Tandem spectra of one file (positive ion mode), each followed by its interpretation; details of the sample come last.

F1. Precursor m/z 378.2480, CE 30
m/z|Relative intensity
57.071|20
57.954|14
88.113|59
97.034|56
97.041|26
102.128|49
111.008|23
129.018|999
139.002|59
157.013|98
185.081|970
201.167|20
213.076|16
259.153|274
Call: Composition C18H36NO7+; not identified further. Likely class: Carboxylic acids and derivatives. RT = 12.5 min

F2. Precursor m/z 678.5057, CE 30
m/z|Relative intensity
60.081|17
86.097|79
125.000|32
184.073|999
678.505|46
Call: Likely formula C36H72NO8P ([M+H]+, ion C36H73NO8P+). RT = 12.5 min

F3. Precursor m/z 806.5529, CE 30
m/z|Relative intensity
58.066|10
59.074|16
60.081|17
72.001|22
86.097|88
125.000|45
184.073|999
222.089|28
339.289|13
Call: Composition C42H81NO11P+; not identified further. Likely class: Glycerophospholipids. RT = 12.6 min

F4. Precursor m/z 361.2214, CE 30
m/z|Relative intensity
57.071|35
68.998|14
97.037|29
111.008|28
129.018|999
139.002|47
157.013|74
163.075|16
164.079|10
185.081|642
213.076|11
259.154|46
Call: Neutral formula C18H32O7 ([M+H]+); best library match Tributyl citrate, SMILES C(C(=O)OCCCC)C(O)(CC(=O)OCCCC)C(=O)OCCCC. RT = 12.6 min

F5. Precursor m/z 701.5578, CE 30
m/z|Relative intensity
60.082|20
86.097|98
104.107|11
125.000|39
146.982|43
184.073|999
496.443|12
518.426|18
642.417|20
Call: Lipid SM 34:2;O2 (C39H77N2O6P, [M+H]+); chains and positions are not fixed. RT = 12.6 min

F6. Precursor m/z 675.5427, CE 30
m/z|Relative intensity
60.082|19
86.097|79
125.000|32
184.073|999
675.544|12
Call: Composition C37H76N2O6P+; not identified further. RT = 12.7 min

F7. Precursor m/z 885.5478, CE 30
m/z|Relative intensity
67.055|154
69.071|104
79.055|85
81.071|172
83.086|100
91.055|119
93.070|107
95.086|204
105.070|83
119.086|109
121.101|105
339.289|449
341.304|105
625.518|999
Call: Likely formula C47H81O13P ([M+H]+, ion C47H82O13P+). RT = 12.7 min

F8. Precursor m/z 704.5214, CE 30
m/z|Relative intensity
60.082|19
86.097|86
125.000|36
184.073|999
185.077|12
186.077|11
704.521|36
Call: Fragments are those of a phosphatidylcholine. Mass fits PC 30:1, C38H74NO8P, as [M+H]+. Only the total of carbons and double bonds is known. RT = 12.7 min

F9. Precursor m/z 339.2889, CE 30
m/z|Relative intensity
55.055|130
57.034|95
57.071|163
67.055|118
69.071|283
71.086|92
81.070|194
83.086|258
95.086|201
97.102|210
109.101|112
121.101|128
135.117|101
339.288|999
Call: Composition C21H39O3+; not identified further. Likely class: Glycerolipids. May be an in-source fragment. RT = 12.7 min

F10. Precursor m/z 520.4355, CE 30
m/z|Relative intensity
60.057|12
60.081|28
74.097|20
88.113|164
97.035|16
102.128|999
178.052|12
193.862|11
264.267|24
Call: Level 4: C32H58NO4+. RT = 12.7 min

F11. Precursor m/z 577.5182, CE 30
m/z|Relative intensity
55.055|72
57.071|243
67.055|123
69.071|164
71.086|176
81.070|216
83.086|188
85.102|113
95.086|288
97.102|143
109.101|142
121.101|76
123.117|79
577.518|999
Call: Composition C37H69O4+; not identified further. RT = 12.7 min

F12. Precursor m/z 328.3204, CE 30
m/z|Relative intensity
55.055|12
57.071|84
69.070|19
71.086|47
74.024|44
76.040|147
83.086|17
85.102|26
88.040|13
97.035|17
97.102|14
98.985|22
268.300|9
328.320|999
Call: Likely formula C20H41NO2 ([M+H]+, ion C20H42NO2+). Likely class: Carboxylic acids and derivatives. RT = 12.7 min

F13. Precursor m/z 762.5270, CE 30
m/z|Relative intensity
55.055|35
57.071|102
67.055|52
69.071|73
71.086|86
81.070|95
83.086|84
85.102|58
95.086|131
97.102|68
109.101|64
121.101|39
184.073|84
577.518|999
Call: phosphatidylserine; PS 34:1; C40H76NO10P; [M+H]+. Sum composition; the individual chains are not resolved. RT = 12.7 min

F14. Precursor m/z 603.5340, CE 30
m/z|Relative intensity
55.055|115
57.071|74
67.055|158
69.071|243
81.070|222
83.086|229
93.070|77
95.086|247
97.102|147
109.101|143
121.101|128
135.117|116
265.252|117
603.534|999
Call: Likely formula C39H72O5 ([M+H-H2O]+, ion C39H71O4+). RT = 12.7 min

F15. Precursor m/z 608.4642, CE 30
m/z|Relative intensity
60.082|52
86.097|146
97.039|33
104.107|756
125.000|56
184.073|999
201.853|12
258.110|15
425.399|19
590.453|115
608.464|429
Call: Level 3: LPC 24:0 | C32H66NO7P | [M+H]+. RT = 12.8 min

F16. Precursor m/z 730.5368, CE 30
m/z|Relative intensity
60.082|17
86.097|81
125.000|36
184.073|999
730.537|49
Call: Composition C40H77NO8P+; not identified further. RT = 12.8 min

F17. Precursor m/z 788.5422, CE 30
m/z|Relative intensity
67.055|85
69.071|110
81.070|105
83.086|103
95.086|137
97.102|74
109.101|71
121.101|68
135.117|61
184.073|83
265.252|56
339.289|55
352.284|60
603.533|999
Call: [M+H]+ of PS 36:2, C42H78NO10P (rule-based lipid annotation). Only the total of carbons and double bonds is known. RT = 12.8 min

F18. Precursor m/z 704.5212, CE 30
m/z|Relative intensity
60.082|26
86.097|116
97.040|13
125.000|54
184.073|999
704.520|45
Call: Fragments are those of a phosphatidylcholine. Mass fits PC 30:1, C38H74NO8P, as [M+H]+. Only the total of carbons and double bonds is known. RT = 12.9 min

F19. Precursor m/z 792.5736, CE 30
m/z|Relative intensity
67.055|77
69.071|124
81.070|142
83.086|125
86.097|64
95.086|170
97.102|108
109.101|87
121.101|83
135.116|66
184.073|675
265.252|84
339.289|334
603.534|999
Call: Lipid: PG 36:2 (C42H79O10P, [M+NH4]+). Sum composition; the individual chains are not resolved. RT = 12.9 min

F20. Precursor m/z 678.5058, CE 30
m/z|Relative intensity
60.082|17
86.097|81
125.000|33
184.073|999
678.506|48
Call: Likely formula C36H72NO8P ([M+H]+, ion C36H73NO8P+). RT = 12.9 min

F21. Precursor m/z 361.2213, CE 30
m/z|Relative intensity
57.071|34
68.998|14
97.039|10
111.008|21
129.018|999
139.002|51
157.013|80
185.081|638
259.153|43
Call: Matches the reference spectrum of Tributyl citrate. Formula C18H32O7, ion [M+H]+, structure CCCCOC(=O)CC(O)(CC(=O)OCCCC)C(=O)OCCCC. A positional isomer or stereoisomer could give the same spectrum. RT = 12.9 min

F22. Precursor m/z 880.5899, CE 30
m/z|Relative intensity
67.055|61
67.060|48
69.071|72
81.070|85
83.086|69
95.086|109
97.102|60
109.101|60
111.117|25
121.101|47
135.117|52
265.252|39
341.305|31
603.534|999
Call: Level 3: PI 36:2 | C45H83O13P | [M+NH4]+. Sum composition; the individual chains are not resolved. RT = 12.9 min

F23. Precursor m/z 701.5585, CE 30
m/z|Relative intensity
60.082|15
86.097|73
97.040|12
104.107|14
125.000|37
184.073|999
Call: Level 3: SM 34:2;O2 | C39H77N2O6P | [M+H]+. Only the total of carbons and double bonds is known. RT = 13.0 min

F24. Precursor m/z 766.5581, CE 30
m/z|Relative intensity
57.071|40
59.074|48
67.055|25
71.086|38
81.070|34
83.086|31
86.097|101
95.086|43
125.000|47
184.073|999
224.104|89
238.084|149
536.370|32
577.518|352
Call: Level 4: C40H81NO10P+. RT = 13.0 min

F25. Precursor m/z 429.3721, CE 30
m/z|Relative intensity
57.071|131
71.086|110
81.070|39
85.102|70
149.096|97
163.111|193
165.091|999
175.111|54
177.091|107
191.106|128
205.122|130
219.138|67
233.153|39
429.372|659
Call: Composition C29H49O2+; not identified further. RT = 13.0 min.
Possible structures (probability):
Cc1c(C)c2c(c(C)c1O)C=CC(C)(CCCC(C)CCCC(C)CCCC(C)C)O2 as [M+H]+, p=0.12
Tocopherylquinone, CC1=C(C)C(=O)C(CCC(C)(O)CCCC(C)CCCC(C)CCCC(C)C)=C(C)C1=O as [M+H-H2O]+, p=0.09
Cc1c(C)c2c(c(C)c1O)CCC(C)(CCCC(C)CCCC(C)CCCC(C)(C)O)O2 as [M+H-H2O]+, p=0.04
13-hydroxy-alpha-tocopherol, Cc1c(C)c2c(c(C)c1O)CCC(C)(CCCC(C)CCCC(C)CCCC(C)CO)O2 as [M+H-H2O]+, p=0.03
not listed, p=0.72

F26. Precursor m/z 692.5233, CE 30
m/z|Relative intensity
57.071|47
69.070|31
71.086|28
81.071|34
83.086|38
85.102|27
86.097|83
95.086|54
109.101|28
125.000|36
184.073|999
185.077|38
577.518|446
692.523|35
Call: PC 29:0, C37H74NO8P, [M+H]+; phosphatidylcholine by its class-specific fragments. Only the total of carbons and double bonds is known. RT = 13.0 min

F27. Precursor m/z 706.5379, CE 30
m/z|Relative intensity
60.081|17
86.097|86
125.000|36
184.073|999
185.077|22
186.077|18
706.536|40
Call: Level 3: PC 30:0 | C38H76NO8P | [M+H]+. Only the total of carbons and double bonds is known. RT = 13.1 min

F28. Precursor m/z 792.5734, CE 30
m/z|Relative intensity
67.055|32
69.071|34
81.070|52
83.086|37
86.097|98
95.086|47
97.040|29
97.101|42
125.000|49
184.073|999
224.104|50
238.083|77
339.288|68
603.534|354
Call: phosphatidylglycerol (or its isomer BMP); PG 36:2; C42H79O10P; [M+NH4]+. Only the total of carbons and double bonds is known. RT = 13.1 min

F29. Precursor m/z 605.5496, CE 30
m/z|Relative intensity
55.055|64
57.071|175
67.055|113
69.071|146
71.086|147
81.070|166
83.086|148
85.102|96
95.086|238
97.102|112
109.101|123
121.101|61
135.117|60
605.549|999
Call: Likely formula C39H74O5 ([M+H-H2O]+, ion C39H73O4+). RT = 13.1 min

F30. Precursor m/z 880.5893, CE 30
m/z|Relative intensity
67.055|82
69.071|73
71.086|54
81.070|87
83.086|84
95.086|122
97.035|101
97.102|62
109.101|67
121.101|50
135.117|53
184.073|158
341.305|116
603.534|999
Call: PI 36:2, C45H83O13P, [M+NH4]+; phosphatidylinositol by its class-specific fragments. RT = 13.1 min

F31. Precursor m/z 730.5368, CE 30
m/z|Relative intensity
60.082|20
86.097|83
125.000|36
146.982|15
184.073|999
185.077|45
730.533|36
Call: Level 3: PC 32:2 | C40H76NO8P | [M+H]+. RT = 13.2 min

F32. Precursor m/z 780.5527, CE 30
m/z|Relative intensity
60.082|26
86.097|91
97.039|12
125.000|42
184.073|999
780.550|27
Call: PC 36:5, C44H78NO8P, [M+H]+; phosphatidylcholine by its class-specific fragments. Sum composition; the individual chains are not resolved. RT = 13.2 min

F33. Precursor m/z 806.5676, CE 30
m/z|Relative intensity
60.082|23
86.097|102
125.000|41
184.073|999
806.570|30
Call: Lipid PC 38:6 (C46H80NO8P, [M+H]+); chains and positions are not fixed. RT = 13.2 min

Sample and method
Sample origin: Mus musculus
MS platform: Thermo Q Exactive Plus Orbitrap
Strain: N2A Piezo1 knockout cell line
Time: 48 hours after transfection
Method: positive ionization, reversed phase lipidomics
Material: Neuro2A cells
Run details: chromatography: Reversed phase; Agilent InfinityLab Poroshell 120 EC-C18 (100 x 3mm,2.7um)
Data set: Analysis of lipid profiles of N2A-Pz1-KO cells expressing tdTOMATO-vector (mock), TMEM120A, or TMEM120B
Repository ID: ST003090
